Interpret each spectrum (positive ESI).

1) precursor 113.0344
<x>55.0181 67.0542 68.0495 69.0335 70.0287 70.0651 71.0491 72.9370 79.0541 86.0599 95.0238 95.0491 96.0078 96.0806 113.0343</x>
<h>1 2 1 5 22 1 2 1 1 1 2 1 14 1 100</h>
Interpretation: C4H4N2O2, seen as [M+H]+. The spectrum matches Uracil, O=c1cc[nH]c(=O)[nH]1 (MSI level 2). Compound class: Diazines. tR 20 s.
Peaks:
113.0343 = C4H5N2O2+ precursor
96.0078 = C4H2NO2+ (NH3 lost)
95.0238 = C4H3N2O+ (H2O lost)
70.0287 = C3H4NO+ (HNCO lost)

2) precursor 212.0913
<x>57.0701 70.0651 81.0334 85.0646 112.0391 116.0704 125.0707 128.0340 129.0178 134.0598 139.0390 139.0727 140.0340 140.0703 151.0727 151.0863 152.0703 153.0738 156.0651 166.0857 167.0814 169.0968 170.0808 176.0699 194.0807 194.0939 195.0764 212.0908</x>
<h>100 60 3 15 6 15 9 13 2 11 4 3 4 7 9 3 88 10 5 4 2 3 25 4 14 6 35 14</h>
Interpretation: Ion formula C10H14NO4+; adduct and structure open. tR 23 s.
Peaks:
212.0908 = C10H14NO4+ precursor
194.0807 = C10H12NO3+ (H2O lost)
176.0699 = C10H10NO2+ (2 H2O lost)
170.0808 = C8H12NO3+ (C2H2O lost)
166.0857 = C9H12NO2+ (CH2O2 lost)
156.0651 = C7H10NO3+ (C3H4O lost)
152.0703 = C8H10NO2+ (C2H4O2 lost)
140.0703 = C7H10NO2+ (C3H4O2 lost)
139.0390 = C7H7O3+ (C3H7NO lost)
134.0598 = C8H8NO+ (C2H6O3 lost)
128.0340 = C5H6NO3+ (C5H8O lost)
116.0704 = C5H10NO2+ (C5H4O2 lost)
112.0391 = C5H6NO2+ (C5H8O2 lost)
85.0646 = C5H9O+ (C5H5NO3 lost)
70.0651 = C4H8N+ (C6H6O4 lost)
57.0701 = C4H9+ (C6H5NO4 lost)

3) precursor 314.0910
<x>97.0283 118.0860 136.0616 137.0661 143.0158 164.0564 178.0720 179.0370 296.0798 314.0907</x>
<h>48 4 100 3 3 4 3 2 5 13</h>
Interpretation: 5'-Deoxy-5'-(methylsulfinyl)adenosine, C11H15N5O4S, [M+H]+, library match (level 2). SMILES Nc1ncnc2c1ncn2C1OC(CS(C)=O)C(O)C1O. (Nucleosides, nucleotides, and analogues > 5'-deoxyribonucleosides). tR 21 s.
Peaks:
314.0907 = C11H16N5O4S+ precursor
178.0720 = C7H8N5O+ (C4H8O3S lost)
164.0564 = C6H6N5O+ (C5H10O3S lost)
143.0158 = C6H7O2S+ (C5H9N5O2 lost)
136.0616 = C5H6N5+ protonated adenine
97.0283 = C5H5O2+

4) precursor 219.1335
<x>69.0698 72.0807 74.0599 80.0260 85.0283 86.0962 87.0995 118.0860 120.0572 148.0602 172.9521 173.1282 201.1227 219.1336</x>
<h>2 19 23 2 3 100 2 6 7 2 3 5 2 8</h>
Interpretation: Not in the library, but it fragments like gamma-Glutamyl-2-aminobutyric acid (CCC(NC(=O)CCC(N)C(=O)O)C(=O)O) offset by -13.9793 = +H2 -O. Formula C9H18N2O4, [M+H]+. Probably a carbonyl reduced to CH2; the site is not known. Treat the relationship as a lead only. tR 21 s.
Peaks:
219.1336 = C9H19N2O4+ precursor
173.1282 = C8H17N2O2+ (CH2O2 lost)
118.0860 = C5H12NO2+ (C4H7NO2 lost)
86.0962 = C5H12N+ (C4H7NO4 lost)
74.0599 = C3H8NO+ (C6H11NO3 lost)
72.0807 = C4H10N+ (C5H9NO4 lost)
69.0698 = C5H9+ (C4H10N2O4 lost)

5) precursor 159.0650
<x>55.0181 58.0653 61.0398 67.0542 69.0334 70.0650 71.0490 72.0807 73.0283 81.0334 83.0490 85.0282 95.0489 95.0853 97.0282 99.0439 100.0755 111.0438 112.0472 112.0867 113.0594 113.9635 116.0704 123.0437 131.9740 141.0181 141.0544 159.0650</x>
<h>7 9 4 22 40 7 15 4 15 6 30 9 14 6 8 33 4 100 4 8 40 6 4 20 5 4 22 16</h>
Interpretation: Ion formula C7H11O4+; adduct and structure open. tR 21 s.
Peaks:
159.0650 = C7H11O4+ precursor
141.0544 = C7H9O3+ (H2O lost)
123.0437 = C7H7O2+ (2 H2O lost)
113.0594 = C6H9O2+ (CH2O2 lost)
111.0438 = C6H7O2+ (CH4O2 lost)
99.0439 = C5H7O2+ (C2H4O2 lost)
97.0282 = C5H5O2+ (C2H6O2 lost)
95.0489 = C6H7O+ (CH2O2 + H2O lost)
85.0282 = C4H5O2+ (C3H6O2 lost)
83.0490 = C5H7O+ (C2H4O3 lost)
81.0334 = C5H5O+ (C2H6O3 lost)
73.0283 = C3H5O2+ (C4H6O2 lost)
71.0490 = C4H7O+ (C3H4O3 lost)
69.0334 = C4H5O+ (C3H6O3 lost)
67.0542 = C5H7+ (C2H4O4 lost)
55.0181 = C3H3O+ (C4H8O3 lost)

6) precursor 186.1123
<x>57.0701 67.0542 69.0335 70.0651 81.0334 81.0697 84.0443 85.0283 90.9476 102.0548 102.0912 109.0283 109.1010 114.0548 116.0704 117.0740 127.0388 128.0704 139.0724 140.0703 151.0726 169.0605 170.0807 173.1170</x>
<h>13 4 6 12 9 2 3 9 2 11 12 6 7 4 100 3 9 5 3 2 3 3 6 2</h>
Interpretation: Ion formula C9H16NO3+; adduct and structure open. tR 21 s.
Peaks:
170.0807 = C8H12NO3+ (CH4 lost)
128.0704 = C6H10NO2+ (C3H6O lost)
127.0388 = C6H7O3+ (C3H9N lost)
116.0704 = C5H10NO2+ (C4H6O lost)
109.1010 = C8H13+ (CH3NO3 lost)
109.0283 = C6H5O2+ (C3H11NO lost)
102.0912 = C5H12NO+ (C4H4O2 lost)
102.0548 = C4H8NO2+ (C5H8O lost)
85.0283 = C4H5O2+ (C5H11NO lost)
81.0334 = C5H5O+ (C4H11NO2 lost)
70.0651 = C4H8N+ (C5H8O3 lost)
69.0335 = C4H5O+ (C5H11NO2 lost)
67.0542 = C5H7+ (C4H9NO3 lost)
57.0701 = C4H9+ (C5H7NO3 lost)

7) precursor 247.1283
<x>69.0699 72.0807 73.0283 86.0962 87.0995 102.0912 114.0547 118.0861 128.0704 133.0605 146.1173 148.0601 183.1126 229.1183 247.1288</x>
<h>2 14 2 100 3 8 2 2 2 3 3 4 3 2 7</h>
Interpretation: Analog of Leu-Glu (CC(C)CC(N)C(=O)NC(CCC(=O)O)C(=O)O); mass difference -14.0157, -CH2. Formula C10H18N2O5, [M+H]+. Probably one CH2 fewer (demethylated form or lower homolog); the site is not known. The formula is firmer than the structure. tR 22 s.
Peaks:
247.1288 = C10H19N2O5+ precursor
229.1183 = C10H17N2O4+ (H2O lost)
148.0601 = C5H10NO4+ (C5H9NO lost)
133.0605 = C4H9N2O3+ (C6H10O2 lost)
118.0861 = C5H12NO2+ (C5H7NO3 lost)
86.0962 = C5H12N+ (C5H7NO5 lost)
72.0807 = C4H10N+ (C6H9NO5 lost)
69.0699 = C5H9+ (C5H10N2O5 lost)

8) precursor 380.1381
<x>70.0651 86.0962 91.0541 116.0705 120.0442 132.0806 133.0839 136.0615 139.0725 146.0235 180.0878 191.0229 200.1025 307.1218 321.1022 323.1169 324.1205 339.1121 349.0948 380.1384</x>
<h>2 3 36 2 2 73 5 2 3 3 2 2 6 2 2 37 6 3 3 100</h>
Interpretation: Tentative: Benzomalvin B (C24H17N3O2, [M+H]+), CN1C(=O)c2ccccc2-n2c(nc3ccccc3c2=O)C1=Cc1ccccc1, or a close isomer. Compound class: Pyrimidodiazepines. tR 22 s.
Peaks:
380.1384 = C24H18N3O2+ precursor
339.1121 = C22H15N2O2+ (C2H3N lost)
323.1169 = C22H15N2O+ (C2H3NO lost)
321.1022 = C22H13N2O+ (C2H5NO lost)
307.1218 = C22H15N2+ (C2H3NO2 lost)
132.0806 = C9H10N+
120.0442 = C7H6NO+
91.0541 = C7H7+

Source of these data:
Mass spectrometer: Q Exactive
Sample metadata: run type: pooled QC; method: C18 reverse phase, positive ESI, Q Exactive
Study: Chemical and Genetic Fungal Diversity
